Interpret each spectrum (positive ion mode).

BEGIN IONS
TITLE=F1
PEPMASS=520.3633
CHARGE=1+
467.316 100 C30H43O4+ (2 H2O + NH3 lost)
485.327 90 C30H45O5+ (H2O + NH3 lost)
503.338 45 C30H47O6+ (NH3 lost)
457.333 37 C29H45O4+ (CH5NO2 lost)
449.304 31 C30H41O3+ (H9NO3 lost)
439.323 28
421.310 28 C29H41O2+ (CH9NO4 lost)
173.133 23 C13H17+
221.154 21 C14H21O2+
175.148 19 C13H19+
229.159 19 C16H21O+
145.101 17 C11H13+
159.117 16 C12H15+
187.148 15 C14H19+
201.164 13 C15H21+
148.004 13
133.101 13 C10H13+
147.117 11 C11H15+
END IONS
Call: C30H50NO6+; most likely C30H46O6 as [M+NH4]+. No structure assigned. Confidence 0.99. It comes off at 834 s. Energy setting: 30.

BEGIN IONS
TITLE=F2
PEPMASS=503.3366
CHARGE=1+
467.317 100 C30H43O4+ (2 H2O lost)
421.310 75 C29H41O2+ (CH6O4 lost)
449.305 71 C30H41O3+ (3 H2O lost)
485.328 62 C30H45O5+ (H2O lost)
439.320 48 C29H43O3+ (CH2O2 + H2O lost)
457.332 45 C29H45O4+ (CH2O2 lost)
173.133 42 C13H17+
221.154 42 C14H21O2+
175.148 39 C13H19+
187.149 36 C14H19+
145.101 36 C11H13+
247.169 34 C16H23O2+
229.159 34 C16H21O+
95.086 31 C7H11+
159.117 31 C12H15+
107.086 26 C8H11+
171.117 24 C13H15+
201.164 24 C15H21+
END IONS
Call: The ion is C30H47O6+. Confidence 1.00. May be an in-source fragment of F1. It comes off at 834 s. Energy setting: 30.

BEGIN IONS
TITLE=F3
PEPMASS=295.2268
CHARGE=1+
277.216 100 C18H29O2+ (H2O lost)
295.227 50 precursor
71.086 24 C5H11+
67.054 23 C5H7+
151.112 18 C10H15O+
81.070 17 C6H9+
93.070 17 C7H9+
99.081 17 C6H11O+
95.086 17 C7H11+
107.086 15 C8H11+
97.101 15 C7H13+
83.086 15 C6H11+
189.112 13
121.101 13 C9H13+
109.101 12 C8H13+
125.096 12 C8H13O+
259.207 12
69.070 11 C5H9+
END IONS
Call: The ion is C18H31O3+. Confidence 0.99. It comes off at 835 s. Energy setting: 30.

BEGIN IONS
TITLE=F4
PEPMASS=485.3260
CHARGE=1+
467.317 100 C30H43O4+ (H2O lost)
173.132 66 C13H17+
201.164 62 C15H21+
449.305 58 C30H41O3+ (2 H2O lost)
145.102 56 C11H13+
111.080 54
299.142 50
95.086 50 C7H11+
175.148 49 C13H19+
439.321 49
107.085 46 C8H11+
159.117 45 C12H15+
187.148 42 C14H19+
229.159 42 C16H21O+
81.070 39 C6H9+
121.101 38 C9H13+
119.085 38 C9H11+
161.133 38 C12H17+
END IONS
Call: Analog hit: a known compound | C=C(C)C1CCC2(C(=O)O)CCC3(C)C(CCC4C5(C)CCC(=O)C(C)(C)C5C(O)CC43C)C12 | [M+H]+ | delta +13.9793 | +O -H2. So [M+H]+ of C30H44O5. The formula is firmer than the structure. May be an in-source fragment of F1. It comes off at 835 s. Energy setting: 30.

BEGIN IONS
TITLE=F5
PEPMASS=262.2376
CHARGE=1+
262.238 100 precursor
214.217 23 C13H28NO+ (CH4O2 lost)
122.081 4 C4H12NO3+
74.060 4 C3H8NO+
56.050 3 C3H6N+
58.065 2 C3H8N+
57.070 2 C4H9+
88.076 2 C4H10NO+
118.087 2 C5H12NO2+
244.228 1 C14H30NO2+ (H2O lost)
71.085 1 C5H11+
85.102 1
124.865 1
END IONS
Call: The ion is C14H32NO3+. Confidence 0.98. It comes off at 837 s. Energy setting: 30.

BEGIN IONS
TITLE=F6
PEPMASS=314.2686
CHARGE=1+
128.143 100 C8H18N+
314.269 19 precursor
186.149 10 C10H20NO2+
168.138 5 C10H18NO+
69.070 4 C5H9+
278.220 1
128.908 1
END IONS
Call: The ion is C18H36NO3+. Confidence 0.99. It comes off at 837 s. Energy setting: 30.

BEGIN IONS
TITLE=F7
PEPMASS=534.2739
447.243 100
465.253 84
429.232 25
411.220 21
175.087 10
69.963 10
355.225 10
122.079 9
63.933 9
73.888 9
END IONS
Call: Unassigned. It comes off at 838 s. Energy setting: 30.

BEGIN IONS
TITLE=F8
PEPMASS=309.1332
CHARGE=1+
291.123 100 C16H19O5+ (H2O lost)
259.096 42 C15H15O4+ (CH6O2 lost)
231.102 37 C14H15O3+ (C2H6O3 lost)
263.128 31 C15H19O4+ (CH2O2 lost)
309.134 31 precursor
277.107 23 C15H17O5+ (CH4O lost)
217.086 22 C13H13O3+ (C3H8O3 lost)
197.082 20 C10H13O4+
199.075 15 C13H11O2+
195.101 13 C11H15O3+
227.071 9 C14H11O3+ (C2H10O3 lost)
273.112 9 C16H17O4+ (2 H2O lost)
249.112 9 C14H17O4+ (C2H4O2 lost)
241.086 7 C15H13O3+ (CH8O3 lost)
189.091 7 C12H13O2+
221.081 7 C12H13O4+ (C4H8O2 lost)
247.098 7
235.097 7 C13H15O4+ (C3H6O2 lost)
END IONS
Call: C16H21O6+; most likely C16H20O6 as [M+H]+. No structure assigned. Confidence 0.96. It comes off at 839 s. Energy setting: 30.
Ranked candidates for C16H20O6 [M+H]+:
- COC1=C(OC)C(=O)C(CCC2(C)CCC(=O)O2)=C(C)C1=O, p=0.30
- COC1=C(OC)C(=O)C(CC=C(C)CCC(=O)O)=C(C)C1=O, p=0.17
- COCC12C(=O)C(OC)=CC(=O)C1CC=C(C)C2CC(=O)O, p=0.09
- C=CCC1=C(C(C)(C)CC(=O)O)C(=O)C(OC)=C(OC)C1=O, p=0.04
- other, p=0.40

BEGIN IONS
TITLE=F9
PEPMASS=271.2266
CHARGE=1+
97.101 100 C7H13+
235.205 100 C16H27O+ (2 H2O lost)
95.086 99 C7H11+
217.195 98 C16H25+ (3 H2O lost)
69.070 95 C5H9+
83.086 91 C6H11+
253.217 69 C16H29O2+ (H2O lost)
81.070 63 C6H9+
135.117 54 C10H15+
55.055 45 C4H7+
107.967 44
121.101 43 C9H13+
133.102 43 C10H13+
109.101 43 C8H13+
111.117 41 C8H15+
67.054 37 C5H7+
161.133 37
147.117 28 C11H15+
END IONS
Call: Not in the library, but it fragments like 16-hydroxypalmitic acid (O=C(O)CCCCCCCCCCCCCCCO) offset by -2.0157 = -H2. Likely C16H30O3, observed as [M+H]+. Reads as two fewer hydrogens (one more ring or double bond). The scaffold is a hypothesis. It comes off at 840 s. Energy setting: 30.

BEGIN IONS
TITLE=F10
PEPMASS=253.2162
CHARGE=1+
253.217 100 precursor
69.070 74 C5H9+
235.206 71 C16H27O+ (H2O lost)
217.195 68 C16H25+ (2 H2O lost)
83.086 60 C6H11+
81.070 59 C6H9+
97.101 56 C7H13+
95.086 52 C7H11+
55.055 40 C4H7+
109.101 37 C8H13+
121.101 35 C9H13+
133.102 33 C10H13+
135.116 33 C10H15+
67.054 28 C5H7+
111.117 26 C8H15+
147.117 26
161.133 24
93.070 20 C7H9+
END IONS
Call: The ion is C16H29O2+. Confidence 1.00. It comes off at 841 s. Energy setting: 30.

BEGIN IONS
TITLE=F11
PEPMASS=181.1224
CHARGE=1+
181.122 100 precursor
135.117 15 C10H15+ (CH2O2 lost)
163.112 14 C11H15O+ (H2O lost)
107.086 7 C8H11+ (C3H6O2 lost)
121.101 6 C9H13+ (C2H4O2 lost)
95.086 5 C7H11+ (C4H6O2 lost)
145.102 3 C11H13+ (2 H2O lost)
139.075 3 C8H11O2+ (C3H6 lost)
111.968 3
93.070 3 C7H9+ (C4H8O2 lost)
123.080 2 C8H11O+ (C3H6O lost)
81.070 2 C6H9+
139.039 2
57.070 1
109.101 1 C8H13+ (C3H4O2 lost)
125.059 1 C7H9O2+ (C4H8 lost)
137.132 1 C10H17+ (CO2 lost)
END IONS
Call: Neutral formula C11H16O2 ([M+H]+); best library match Dihydroactinidiolide, SMILES CC1(C)CCCC2(C)OC(=O)C=C12. It comes off at 842 s. Energy setting: 30.

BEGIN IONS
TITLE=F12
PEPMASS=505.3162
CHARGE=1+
469.296 100 C29H41O5+ (2 H2O lost)
487.308 61
451.284 56 C29H39O4+ (3 H2O lost)
423.290 30 C28H39O3+ (CH6O4 lost)
433.280 29
421.274 28 C28H37O3+ (CH8O4 lost)
95.086 26 C7H11+
249.148 25 C15H21O3+
505.316 24 precursor
221.154 23 C14H21O2+
145.101 22 C11H13+
159.116 22 C12H15+
121.101 22 C9H13+
107.086 21 C8H11+
215.144 20 C15H19O+
441.304 17
133.101 17 C10H13+
245.153 17 C16H21O2+
END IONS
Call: The ion is C29H45O7+. Confidence 0.92. It comes off at 842 s. Energy setting: 30.

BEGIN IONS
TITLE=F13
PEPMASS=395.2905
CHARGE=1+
377.281 100 C22H37N2O3+ (H2O lost)
395.291 77 precursor
70.065 43 C4H8N+
359.269 40 C22H35N2O2+ (2 H2O lost)
87.092 19 C4H11N2+
330.243 13 C21H32NO2+ (CH7NO2 lost)
208.772 11
88.076 9 C4H10NO+
360.252 8
245.191 8 C17H25O+
81.070 5 C6H9+
163.076 5 C10H11O2+
171.117 4 C13H15+
52.053 4
219.980 4
87.097 4
243.107 4
95.086 4
END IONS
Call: C22H39N2O4+; most likely C22H38N2O4 as [M+H]+. No structure assigned. Confidence 0.81. It comes off at 843 s. Energy setting: 30.

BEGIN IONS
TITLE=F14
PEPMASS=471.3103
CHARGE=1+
425.305 100 C28H41O3+ (CH2O2 lost)
471.312 96 precursor
453.300 68 C29H41O4+ (H2O lost)
407.295 63 C28H39O2+ (CH2O2 + H2O lost)
175.148 47 C13H19+
187.148 47 C14H19+
95.086 43 C7H11+
173.133 43 C13H17+
159.118 41 C12H15+
163.148 32 C12H19+
81.070 32 C6H9+
147.117 32 C11H15+
145.102 32 C11H13+
119.085 31 C9H11+
121.101 29 C9H13+
107.086 27 C8H11+
189.164 26 C14H21+
161.132 25 C12H17+
END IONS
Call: The ion is C29H43O5+. Confidence 0.99. It comes off at 844 s. Energy setting: 30.

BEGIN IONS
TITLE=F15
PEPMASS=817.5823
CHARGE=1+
355.264 100 C24H35O2+
373.274 94 C24H37O3+
337.252 14
159.117 11 C12H15+
161.133 7 C12H17+
319.242 6 C24H31+
391.284 6 C24H39O4+
147.117 4 C11H15+
173.132 4 C13H17+
109.101 4
145.102 4
135.117 4
207.139 4
276.987 3
81.109 3
223.149 3
149.132 3
521.884 3
END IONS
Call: The ion is C48H81O10+. Confidence 1.00. It comes off at 845 s. Energy setting: 30.
Ranked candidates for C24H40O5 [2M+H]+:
- Muricholic acid, CC(CCC(=O)O)C1CCC2C3C(O)C(O)C4CC(O)CCC4(C)C3CCC12C, p=0.30
- other, p=0.70

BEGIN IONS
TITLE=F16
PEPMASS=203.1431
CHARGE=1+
203.143 100 precursor
121.101 42 C9H13+ (C5H6O lost)
95.086 12 C7H11+
81.034 11 C5H5O+
185.134 10
115.954 8
107.086 8 C8H11+ (C6H8O lost)
133.101 7 C10H13+ (C4H6O lost)
147.081 7 C10H11O+ (C4H8 lost)
159.117 7 C12H15+ (C2H4O lost)
147.119 5
END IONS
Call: The ion is C14H19O+. Confidence 0.96. It comes off at 847 s. Energy setting: 30.

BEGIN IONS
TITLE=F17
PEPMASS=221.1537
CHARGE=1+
163.112 100 C11H15O+ (C3H6O lost)
203.143 90 C14H19O+ (H2O lost)
221.154 31 precursor
121.101 24 C9H13+
119.086 20 C9H11+
185.133 18 C14H17+ (2 H2O lost)
95.086 15 C7H11+
93.070 12 C7H9+
161.096 10 C11H13O+ (C3H8O lost)
159.117 10 C12H15+ (C2H6O2 lost)
81.071 9 C6H9+
105.069 9 C8H9+
147.080 9 C10H11O+ (C4H10O lost)
147.066 9
157.101 8 C12H13+ (C2H8O2 lost)
175.075 7
161.133 7 C12H17+ (C2H4O2 lost)
END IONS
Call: The ion is C14H21O2+. Confidence 0.99. It comes off at 847 s. Energy setting: 30.

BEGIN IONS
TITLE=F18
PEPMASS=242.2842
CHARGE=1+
242.284 100 precursor
142.159 6 C9H20N+
186.222 4 C12H28N+ (C4H8 lost)
184.207 2 C12H26N+ (C4H10 lost)
END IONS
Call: [M]+ of C16H36N: Tetrabutylammonium, CCCC[N+](CCCC)(CCCC)CCCC. Confidence 0.95. It comes off at 848 s. Energy setting: 30.
Ranked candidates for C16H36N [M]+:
- Tetrabutylammonium, CCCC[N+](CCCC)(CCCC)CCCC, p=0.95
- other, p=0.05

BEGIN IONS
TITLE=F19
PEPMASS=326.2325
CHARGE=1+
86.097 100 C5H12N+
132.102 96 C6H14NO2+
326.233 60 precursor
308.222 34 C18H30NO3+ (H2O lost)
177.128 18 C12H17O+
135.117 18 C10H15+
262.217 16 C17H28NO+ (CH2O2 + H2O lost)
280.227 15 C17H30NO2+ (CH2O2 lost)
133.101 14 C10H13+
149.132 11 C11H17+
93.070 11 C7H9+
128.107 9 C7H14NO+
107.086 8 C8H11+
159.117 7 C12H15+
81.070 7 C6H9+
83.050 6 C5H7O+
195.138 5 C12H19O2+
79.055 5 C6H7+
END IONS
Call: C18H32NO4+; most likely C18H31NO4 as [M+H]+. No structure assigned. Confidence 0.70. It comes off at 848 s. Energy setting: 30.
Ranked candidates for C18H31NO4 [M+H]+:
- N-<9,10-dihydrojasmonoyl>-(S)-isoleucine, CCCCCC1C(=O)CCC1CC(=O)NC(C(=O)O)C(C)CC, p=0.21
- other, p=0.79

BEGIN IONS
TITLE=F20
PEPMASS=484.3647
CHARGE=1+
413.306 100 C27H41O3+ (H9NO3 lost)
431.316 89 C27H43O4+ (2 H2O + NH3 lost)
208.984 22
395.298 14
466.285 12
159.117 12 C12H15+
95.086 9 C7H11+
253.142 8
161.133 7 C12H17+
132.040 7
254.819 6
211.943 6
END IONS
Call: [M+NH4]+ of C27H46O6: CC(CCCC(CO)C(=O)O)C1CCC2C3C(O)CC4CC(O)CCC4(C)C3CC(O)C12C, or an isomer much like it. Confidence 0.91. It comes off at 849 s. Energy setting: 30.
Ranked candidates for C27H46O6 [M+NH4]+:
- CC(CCC(O)C(C)C(=O)O)C1CCC2C3C(O)CC4CC(O)CCC4(C)C3CC(O)C12C, p=0.24
- CC(CCCC(CO)C(=O)O)C1CCC2C3C(O)CC4CC(O)CCC4(C)C3CC(O)C12C, p=0.13
- CC(CC(O)CC(C)C1CCC2C3C(O)CC4CC(O)CCC4(C)C3CC(O)C12C)C(=O)O, p=0.04
- CC(CCCC(C)C1CCC2C3C(O)CC4CC(O)C(O)CC4(C)C3CC(O)C12C)C(=O)O, p=0.03
- other, p=0.56

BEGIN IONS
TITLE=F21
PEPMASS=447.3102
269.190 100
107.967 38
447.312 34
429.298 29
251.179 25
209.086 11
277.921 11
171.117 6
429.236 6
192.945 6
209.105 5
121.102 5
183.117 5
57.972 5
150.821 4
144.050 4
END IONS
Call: Unassigned. It comes off at 850 s. Energy setting: 30.

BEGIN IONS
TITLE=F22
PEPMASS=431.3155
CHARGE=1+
413.305 100 C27H41O3+ (H2O lost)
431.321 38
413.233 24
107.967 14
159.117 12 C12H15+
395.294 12 C27H39O2+ (2 H2O lost)
107.085 11 C8H11+
199.148 10 C15H19+
133.101 8 C10H13+
311.032 8
234.043 8
END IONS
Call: The ion is C27H43O4+. Confidence 0.95. It comes off at 850 s. Energy setting: 30.

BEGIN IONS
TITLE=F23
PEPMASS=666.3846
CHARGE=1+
455.315 100 C29H43O4+
437.303 86
175.148 42 C13H19+
473.324 37
193.159 33 C13H21O+
419.295 28
335.090 24
173.132 24 C13H17+
425.308 22
177.164 22 C13H21+
341.987 21
161.132 20 C12H17+
184.902 17
END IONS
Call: C35H56NO11+; most likely C35H52O11 as [M+NH4]+. No structure assigned. Confidence 0.96. It comes off at 851 s. Energy setting: 30.

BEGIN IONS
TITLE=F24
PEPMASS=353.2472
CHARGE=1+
353.247 100 precursor
271.169 35 C18H23O2+ (C6H10 lost)
335.237 29 C24H31O+ (H2O lost)
235.148 18 C18H19+
253.159 15 C18H21O+
317.226 14 C24H29+ (2 H2O lost)
297.185 12 C20H25O2+ (C4H8 lost)
245.154 10 C16H21O2+
225.164 8 C17H21+
143.086 7 C11H11+
285.185 7 C19H25O2+ (C5H8 lost)
209.133 5 C16H17+
311.201 4 C21H27O2+ (C3H6 lost)
227.143 4 C16H19O+
157.101 4 C12H13+
145.101 4 C11H13+
183.117 4 C14H15+
95.086 3 C7H11+
END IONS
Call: The ion is C24H33O2+. Confidence 0.99. It comes off at 853 s. Energy setting: 30.

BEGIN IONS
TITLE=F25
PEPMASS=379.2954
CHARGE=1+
361.285 100 C22H37N2O2+ (H2O lost)
379.295 50 precursor
344.258 20 C22H34NO2+ (H2O + NH3 lost)
72.081 18 C4H10N+
67.054 5 C5H7+
273.185 5
81.070 5 C6H9+
147.080 5 C10H11O+
245.190 5 C17H25O+
290.212 5 C18H28NO2+ (C4H11NO lost)
163.076 4 C10H11O2+
175.075 4 C11H11O2+
255.174 3
227.180 3
151.076 3
109.101 2
175.112 2
69.070 2
END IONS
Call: C22H39N2O3+; most likely C22H38N2O3 as [M+H]+. No structure assigned. Confidence 0.89. It comes off at 854 s. Energy setting: 30.

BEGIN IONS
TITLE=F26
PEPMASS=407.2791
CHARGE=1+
353.247 100 C24H33O2+ (3 H2O lost)
371.258 80 C24H35O3+ (2 H2O lost)
389.269 42 C24H37O4+ (H2O lost)
307.242 21 C23H31+
335.237 20 C24H31O+ (H8O4 lost)
243.138 18
213.164 17 C16H21+
325.253 13 C23H33O+ (CH6O4 lost)
199.148 9 C15H19+
147.117 8 C11H15+
407.281 7 precursor
231.175 7 C16H23O+
197.132 7 C15H17+
227.143 7
245.154 7 C16H21O2+
145.101 5 C11H13+
271.170 5
317.226 5 C24H29+ (H10O5 lost)
END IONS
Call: C24H38O5, seen as [M+H]+. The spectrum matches 3-alpha-7-beta-12-keto, CC(CCC(=O)O)C1CCC2C3C(O)CC4CC(O)CCC4(C)C3CC(=O)C12C (MSI level 2). It comes off at 854 s. Energy setting: 30.

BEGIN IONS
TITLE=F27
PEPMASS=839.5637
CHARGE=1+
431.277 100 C24H40NaO5+
430.266 4
429.261 2
432.280 1
END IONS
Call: The ion is C48H80NaO10+. Confidence 1.00. It comes off at 854 s. Energy setting: 30.

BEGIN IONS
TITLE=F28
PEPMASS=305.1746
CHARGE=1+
151.076 100 C9H11O2+
287.164 43 C18H23O3+ (H2O lost)
305.175 42 precursor
177.091 39 C11H13O2+
189.091 38 C12H13O2+
269.154 25 C18H21O2+ (2 H2O lost)
191.107 25 C12H15O2+
259.169 18 C17H23O2+ (CH2O2 lost)
203.107 10 C13H15O2+
259.134 8 C16H19O3+ (C2H6O lost)
175.076 6 C11H11O2+
231.138 6 C15H19O2+ (C3H6O2 lost)
229.123 6 C15H17O2+ (C3H8O2 lost)
135.081 5 C9H11O+
277.144 5 C16H21O4+ (C2H4 lost)
163.075 5 C10H11O2+
217.123 5 C14H17O2+ (C4H8O2 lost)
109.101 5 C8H13+
END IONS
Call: The ion is C18H25O4+. Confidence 1.00. It comes off at 856 s. Energy setting: 30.

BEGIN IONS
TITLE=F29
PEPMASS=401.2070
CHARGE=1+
315.170 100 C18H23N2O3+ (C4H6O2 lost)
210.128 47 C15H16N+
383.197 25 C22H27N2O4+ (H2O lost)
273.160 23 C16H21N2O2+
119.049 15 C8H7O+
365.234 9
144.081 6 C10H10N+
84.081 5 C5H10N+
139.931 4
149.184 4
283.731 3
233.078 3
END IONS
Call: Tentative composition C22H29N2O5+. Confidence 0.78. It comes off at 856 s. Energy setting: 30.

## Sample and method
Instrument: Thermo Q Exactive Orbitrap
Run type: pooled QC
Sample metadata: chromatography: Reversed phase; Thermo Hypersil GOLD aQ (100 x 2.1mm,1.9um); material: Feces
Study: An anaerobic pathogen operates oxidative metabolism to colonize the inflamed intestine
